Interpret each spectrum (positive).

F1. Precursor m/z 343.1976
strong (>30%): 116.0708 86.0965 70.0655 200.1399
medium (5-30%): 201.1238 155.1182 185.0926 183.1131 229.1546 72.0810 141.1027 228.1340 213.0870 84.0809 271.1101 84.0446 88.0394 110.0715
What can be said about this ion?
C15H27N4O5+; most likely C15H26N4O5 as [M+H]+. No structure assigned. Estimated probability 0.97. Elutes at 1.7 min.
Structure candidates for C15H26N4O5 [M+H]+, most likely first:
- 0.11 Asn-Ile-Pro, CCC(C)C(NC(=O)C(N)CC(N)=O)C(=O)N1CCCC1C(=O)O
- 0.06 Asn-Leu-Pro, CC(C)CC(NC(=O)C(N)CC(N)=O)C(=O)N1CCCC1C(=O)O
- 0.83 other
Peaks:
- 70.0655: C4H8N+
- 72.0810: C4H10N+
- 84.0446: C4H6NO+
- 84.0809: C5H10N+
- 86.0965: C5H12N+
- 88.0394: C3H6NO2+
- 110.0715: C5H8N3+
- 116.0708: C5H10NO2+
- 141.1027: C7H13N2O+
- 155.1182: C8H15N2O+
- 183.1131: C9H15N2O2+
- 185.0926: C8H13N2O3+
- 200.1399: C9H18N3O2+
- 201.1238: C9H17N2O3+
- 213.0870: C9H13N2O4+
- 228.1340: C10H18N3O3+
- 229.1546: C11H21N2O3+

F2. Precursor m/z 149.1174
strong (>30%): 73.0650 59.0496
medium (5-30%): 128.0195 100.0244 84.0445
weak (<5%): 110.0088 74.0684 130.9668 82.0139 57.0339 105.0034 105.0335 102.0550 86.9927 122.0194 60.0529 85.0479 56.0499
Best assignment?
C7H17O3+; most likely C7H16O3 as [M+H]+. No structure assigned. Class: Organooxygen compounds. Estimated probability 0.99. Elutes at 1.8 min.
Peaks:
- 59.0496: C3H7O+
- 73.0650: C4H9O+

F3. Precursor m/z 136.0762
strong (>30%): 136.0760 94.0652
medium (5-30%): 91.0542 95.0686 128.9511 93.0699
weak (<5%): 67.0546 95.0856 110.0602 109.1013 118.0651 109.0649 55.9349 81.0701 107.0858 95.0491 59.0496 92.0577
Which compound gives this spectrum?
The ion is C8H10NO+. Estimated probability 1.00. Elutes at 1.8 min.
Peaks:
- 67.0546: C5H7+
- 91.0542: C7H7+
- 93.0699: C7H9+
- 94.0652: C6H8N+
- 110.0602: C6H8NO+
- 136.0760: C8H10NO+ (precursor)

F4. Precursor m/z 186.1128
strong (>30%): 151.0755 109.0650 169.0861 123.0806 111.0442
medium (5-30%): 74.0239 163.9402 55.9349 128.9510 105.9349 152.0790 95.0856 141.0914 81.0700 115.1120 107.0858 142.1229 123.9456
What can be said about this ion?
The ion is C9H16NO3+. Estimated probability 0.99. Elutes at 1.8 min.
Peaks:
- 81.0700: C6H9+
- 95.0856: C7H11+
- 107.0858: C8H11+
- 109.0650: C7H9O+
- 111.0442: C6H7O2+
- 115.1120: C7H15O+
- 123.0806: C8H11O+
- 141.0914: C8H13O2+
- 151.0755: C9H11O2+
- 169.0861: C9H13O3+

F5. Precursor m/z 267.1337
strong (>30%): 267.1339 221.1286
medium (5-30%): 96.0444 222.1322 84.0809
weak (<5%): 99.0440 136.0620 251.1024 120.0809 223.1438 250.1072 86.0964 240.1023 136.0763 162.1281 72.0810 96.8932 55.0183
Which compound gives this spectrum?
Tentative composition C13H19N2O4+. Estimated probability 0.55. Elutes at 1.8 min.
Peaks:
- 55.0183: C3H3O+
- 72.0810: C4H10N+
- 84.0809: C5H10N+
- 86.0964: C5H12N+
- 96.0444: C5H6NO+
- 99.0440: C5H7O2+
- 120.0809: C8H10N+
- 136.0763: C8H10NO+
- 162.1281: C11H16N+
- 221.1286: C12H17N2O2+
- 223.1438: C12H19N2O2+
- 250.1072: C13H16NO4+
- 251.1024: C12H15N2O4+
- 267.1339: C13H19N2O4+ (precursor)

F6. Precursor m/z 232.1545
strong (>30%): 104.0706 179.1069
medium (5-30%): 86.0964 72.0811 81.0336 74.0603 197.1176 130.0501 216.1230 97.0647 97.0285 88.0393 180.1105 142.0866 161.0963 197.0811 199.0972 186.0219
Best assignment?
The ion is C11H22NO4+. Estimated probability 1.00. Elutes at 1.8 min.
Peaks:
- 81.0336: C5H5O+
- 97.0285: C5H5O2+
- 97.0647: C6H9O+
- 161.0963: C11H13O+
- 179.1069: C11H15O2+
- 197.1176: C11H17O3+
- 216.1230: C10H18NO4+

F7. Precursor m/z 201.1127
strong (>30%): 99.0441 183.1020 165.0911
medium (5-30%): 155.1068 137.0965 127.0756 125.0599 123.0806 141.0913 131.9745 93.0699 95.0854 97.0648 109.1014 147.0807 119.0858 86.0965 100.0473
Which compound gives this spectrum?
The ion is C10H17O4+. Estimated probability 1.00. Elutes at 1.9 min.
Peaks:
- 93.0699: C7H9+
- 95.0854: C7H11+
- 97.0648: C6H9O+
- 99.0441: C5H7O2+
- 109.1014: C8H13+
- 119.0858: C9H11+
- 123.0806: C8H11O+
- 125.0599: C7H9O2+
- 127.0756: C7H11O2+
- 137.0965: C9H13O+
- 141.0913: C8H13O2+
- 147.0807: C10H11O+
- 155.1068: C9H15O2+
- 165.0911: C10H13O2+
- 183.1020: C10H15O3+

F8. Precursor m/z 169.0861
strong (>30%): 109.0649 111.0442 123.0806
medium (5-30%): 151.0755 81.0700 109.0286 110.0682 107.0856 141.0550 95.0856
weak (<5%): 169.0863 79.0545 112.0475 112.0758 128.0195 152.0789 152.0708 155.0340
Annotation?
The ion is C9H13O3+. Estimated probability 1.00. Elutes at 1.9 min.
Peaks:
- 81.0700: C6H9+
- 95.0856: C7H11+
- 107.0856: C8H11+
- 109.0286: C6H5O2+
- 109.0649: C7H9O+
- 111.0442: C6H7O2+
- 123.0806: C8H11O+
- 141.0550: C7H9O3+
- 151.0755: C9H11O2+
- 169.0863: C9H13O3+ (precursor)

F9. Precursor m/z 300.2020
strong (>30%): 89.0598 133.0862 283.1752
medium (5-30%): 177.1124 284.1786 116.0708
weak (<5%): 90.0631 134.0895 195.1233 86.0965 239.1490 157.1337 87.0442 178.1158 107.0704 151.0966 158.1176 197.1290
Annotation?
[M+NH4]+ of C12H26O7: Hexaethylene glycol, OCCOCCOCCOCCOCCOCCO. Class: Organooxygen compounds. Estimated probability 0.93. Elutes at 1.9 min.
Structure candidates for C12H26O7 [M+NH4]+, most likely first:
- 0.93 Hexaethylene glycol, OCCOCCOCCOCCOCCOCCO
- 0.07 other
Peaks:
- 89.0598: C4H9O2+ from *CCOCCO
- 133.0862: C6H13O3+ from *CCOCCOCCO
- 283.1752: C12H27O7+

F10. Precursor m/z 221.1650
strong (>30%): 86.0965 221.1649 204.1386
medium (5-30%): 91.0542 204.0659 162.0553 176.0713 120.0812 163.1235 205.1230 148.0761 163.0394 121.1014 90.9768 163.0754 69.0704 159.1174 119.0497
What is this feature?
C13H21N2O+; most likely C13H20N2O as [M+H]+. No structure assigned. Estimated probability 0.80. Elutes at 1.9 min.
Structure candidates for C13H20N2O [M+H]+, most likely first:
- 0.12 prilocaine, CCCNC(C)C(=O)Nc1ccccc1C
- 0.11 N-(5-aminopentyl)-2-phenylacetamide, NCCCCCNC(=O)Cc1ccccc1 (in silico)
- 0.77 other
Peaks:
- 69.0704: C5H9+
- 86.0965: C5H12N+
- 91.0542: C7H7+
- 119.0497: C8H7O+
- 120.0812: C8H10N+
- 121.1014: C9H13+
- 148.0761: C9H10NO+
- 159.1174: C12H15+
- 163.1235: C10H15N2+
- 204.1386: C13H18NO+
- 221.1649: C13H21N2O+ (precursor)

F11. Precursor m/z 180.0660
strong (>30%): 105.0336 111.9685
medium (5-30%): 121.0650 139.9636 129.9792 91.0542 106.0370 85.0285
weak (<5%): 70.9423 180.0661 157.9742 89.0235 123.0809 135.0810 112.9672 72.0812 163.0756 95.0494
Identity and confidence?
The ion is C9H10NO3+. Class: Benzene and substituted derivatives. Estimated probability 1.00. Elutes at 1.9 min.
Peaks:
- 85.0285: C4H5O2+
- 91.0542: C7H7+
- 105.0336: C7H5O+
- 121.0650: C8H9O+
- 180.0661: C9H10NO3+ (precursor)

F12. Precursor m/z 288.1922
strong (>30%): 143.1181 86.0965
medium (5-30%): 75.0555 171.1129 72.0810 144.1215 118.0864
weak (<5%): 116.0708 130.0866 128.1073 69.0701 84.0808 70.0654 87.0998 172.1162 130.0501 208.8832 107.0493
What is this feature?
C13H26N3O4+; most likely C13H25N3O4 as [M+H]+. No structure assigned. Estimated probability 0.97. Elutes at 1.9 min.
Structure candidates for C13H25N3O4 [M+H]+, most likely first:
- 0.23 Gly-Ile-Val, CCC(C)C(NC(=O)CN)C(=O)NC(C(=O)O)C(C)C
- 0.07 Gly-Leu-Val, CC(C)CC(NC(=O)CN)C(=O)NC(C(=O)O)C(C)C
- 0.70 other
Peaks:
- 72.0810: C4H10N+
- 75.0555: C2H7N2O+
- 86.0965: C5H12N+
- 118.0864: C5H12NO2+
- 143.1181: C7H15N2O+
- 171.1129: C8H15N2O2+

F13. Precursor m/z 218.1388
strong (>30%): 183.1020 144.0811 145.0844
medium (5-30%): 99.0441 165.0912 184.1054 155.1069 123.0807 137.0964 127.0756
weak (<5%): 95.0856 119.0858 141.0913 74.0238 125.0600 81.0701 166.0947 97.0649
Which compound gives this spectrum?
C10H20NO4+; most likely C10H16O4 as [M+NH4]+. No structure assigned. Estimated probability 0.93. Elutes at 1.9 min.
Structure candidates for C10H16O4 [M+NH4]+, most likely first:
- 0.44 6,9-dioxo-decanoic acid, CC(=O)CCC(=O)CCCCC(=O)O
- 0.56 other
Peaks:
- 95.0856: C7H11+
- 99.0441: C5H7O2+
- 119.0858: C9H11+
- 123.0807: C8H11O+
- 127.0756: C7H11O2+
- 137.0964: C9H13O+
- 141.0913: C8H13O2+
- 155.1069: C9H15O2+
- 165.0912: C10H13O2+
- 183.1020: C10H15O3+

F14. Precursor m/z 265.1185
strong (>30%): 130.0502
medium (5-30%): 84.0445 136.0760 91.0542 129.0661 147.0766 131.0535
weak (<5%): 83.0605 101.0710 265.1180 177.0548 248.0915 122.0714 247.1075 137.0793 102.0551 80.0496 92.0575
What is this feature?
Level 2: Phenylacetylglutamine | C13H16N2O4 | [M+H]+ | NC(=O)CCC(NC(=O)Cc1ccccc1)C(=O)O Isomers are not excluded. Compound class: Carboxylic acids and derivatives. Elutes at 2.0 min.
Peaks:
- 83.0605: C4H7N2+
- 84.0445: C4H6NO+
- 91.0542: C7H7+ benzyl/tropylium
- 101.0710: C4H9N2O+
- 102.0551: C4H8NO2+
- 129.0661: C5H9N2O2+
- 130.0502: C5H8NO3+ from *C(CCC(N)=O)C(=O)O
- 136.0760: C8H10NO+ from *NC(=O)Cc1ccccc1
- 147.0766: C5H11N2O3+ from *NC(CCC(N)=O)C(=O)O
- 247.1075: C13H15N2O3+
- 248.0915: C13H14NO4+
- 265.1180: C13H17N2O4+ (precursor)

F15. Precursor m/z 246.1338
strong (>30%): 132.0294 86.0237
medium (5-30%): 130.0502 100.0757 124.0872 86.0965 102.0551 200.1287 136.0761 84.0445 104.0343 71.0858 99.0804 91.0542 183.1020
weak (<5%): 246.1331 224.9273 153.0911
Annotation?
C11H20NO5+; most likely C11H19NO5 as [M+H]+. No structure assigned. Estimated probability 0.98. Elutes at 2.0 min.
Structure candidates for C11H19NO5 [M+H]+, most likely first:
- 0.11 CCCCCC(=O)CC(NCC(=O)O)C(=O)O (in silico)
- 0.89 other
Peaks:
- 71.0858: C5H11+
- 84.0445: C4H6NO+
- 86.0237: C3H4NO2+
- 86.0965: C5H12N+
- 91.0542: C7H7+
- 99.0804: C6H11O+
- 100.0757: C5H10NO+
- 102.0551: C4H8NO2+
- 104.0343: C3H6NO3+
- 130.0502: C5H8NO3+
- 132.0294: C4H6NO4+
- 136.0761: C8H10NO+
- 153.0911: C9H13O2+
- 183.1020: C10H15O3+
- 200.1287: C10H18NO3+
- 246.1331: C11H20NO5+ (precursor)

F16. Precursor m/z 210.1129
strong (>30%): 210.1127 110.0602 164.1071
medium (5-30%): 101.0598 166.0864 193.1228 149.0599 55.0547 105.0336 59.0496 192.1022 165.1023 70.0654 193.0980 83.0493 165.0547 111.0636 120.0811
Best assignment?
C11H16NO3+; most likely C11H15NO3 as [M+H]+. No structure assigned. Estimated probability 0.82. Elutes at 2.0 min.
Peaks:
- 55.0547: C4H7+
- 59.0496: C3H7O+
- 70.0654: C4H8N+
- 83.0493: C5H7O+
- 101.0598: C5H9O2+
- 105.0336: C7H5O+
- 110.0602: C6H8NO+
- 120.0811: C8H10N+
- 149.0599: C9H9O2+
- 164.1071: C10H14NO+
- 165.0547: C9H9O3+
- 166.0864: C9H12NO2+
- 192.1022: C11H14NO2+
- 210.1127: C11H16NO3+ (precursor)

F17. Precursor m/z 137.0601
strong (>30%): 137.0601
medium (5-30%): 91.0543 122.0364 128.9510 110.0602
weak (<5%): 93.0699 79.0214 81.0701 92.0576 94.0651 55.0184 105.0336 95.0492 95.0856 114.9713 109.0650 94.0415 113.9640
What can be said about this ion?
The ion is C8H9O2+. Estimated probability 0.99. Elutes at 2.0 min.
Peaks:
- 55.0184: C3H3O+
- 81.0701: C6H9+
- 91.0543: C7H7+
- 93.0699: C7H9+
- 94.0415: C6H6O+•
- 95.0492: C6H7O+
- 105.0336: C7H5O+
- 109.0650: C7H9O+
- 122.0364: C7H6O2+•
- 137.0601: C8H9O2+ (precursor)

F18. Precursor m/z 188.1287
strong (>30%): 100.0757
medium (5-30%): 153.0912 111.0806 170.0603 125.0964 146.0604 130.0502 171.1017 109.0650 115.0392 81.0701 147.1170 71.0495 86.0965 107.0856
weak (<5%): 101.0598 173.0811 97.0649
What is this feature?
The ion is C9H18NO3+. Estimated probability 1.00. Elutes at 2.1 min.
Peaks:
- 71.0495: C4H7O+
- 81.0701: C6H9+
- 86.0965: C5H12N+
- 97.0649: C6H9O+
- 100.0757: C5H10NO+
- 101.0598: C5H9O2+
- 107.0856: C8H11+
- 109.0650: C7H9O+
- 111.0806: C7H11O+
- 115.0392: C5H7O3+
- 125.0964: C8H13O+
- 130.0502: C5H8NO3+
- 153.0912: C9H13O2+
- 171.1017: C9H15O3+

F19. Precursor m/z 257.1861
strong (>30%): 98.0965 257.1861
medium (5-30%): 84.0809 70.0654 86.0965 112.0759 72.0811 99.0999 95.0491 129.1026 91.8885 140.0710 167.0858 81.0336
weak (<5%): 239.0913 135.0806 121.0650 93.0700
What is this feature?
C13H25N2O3+; most likely C13H24N2O3 as [M+H]+. No structure assigned. Class: Carboxylic acids and derivatives. Estimated probability 0.92. Elutes at 2.1 min.
Structure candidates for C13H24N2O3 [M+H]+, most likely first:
- 0.18 CCC(C)C(NC(=O)C1(N)CCCCC1)C(=O)O
- 0.03 2-(azepane-2-carbonylamino)-3-methylpentanoic acid, CCC(C)C(NC(=O)C1CCCCCN1)C(=O)O
- 0.79 other
Peaks:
- 70.0654: C4H8N+
- 72.0811: C4H10N+
- 81.0336: C5H5O+
- 84.0809: C5H10N+
- 86.0965: C5H12N+
- 93.0700: C7H9+
- 95.0491: C6H7O+
- 98.0965: C6H12N+
- 112.0759: C6H10NO+
- 121.0650: C8H9O+
- 129.1026: C6H13N2O+
- 135.0806: C9H11O+
- 140.0710: C7H10NO2+
- 257.1861: C13H25N2O3+ (precursor)

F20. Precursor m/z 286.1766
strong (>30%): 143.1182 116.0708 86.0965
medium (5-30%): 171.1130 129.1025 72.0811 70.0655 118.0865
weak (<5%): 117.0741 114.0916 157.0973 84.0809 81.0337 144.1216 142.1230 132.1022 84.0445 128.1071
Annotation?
Level 3: related to the [M+H]+ ion of Valylproline, CC(C)C(N)C(=O)N1CCCC1C(=O)O, with +C3H5NO (+71.0371 Da). That gives C13H23N3O4 ([M+H]+). The formula is firmer than the structure. Elutes at 2.1 min.
Peaks:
- 70.0655: C4H8N+
- 72.0811: C4H10N+
- 84.0445: C4H6NO+
- 84.0809: C5H10N+
- 86.0965: C5H12N+
- 116.0708: C5H10NO2+
- 118.0865: C5H12NO2+
- 129.1025: C6H13N2O+
- 143.1182: C7H15N2O+
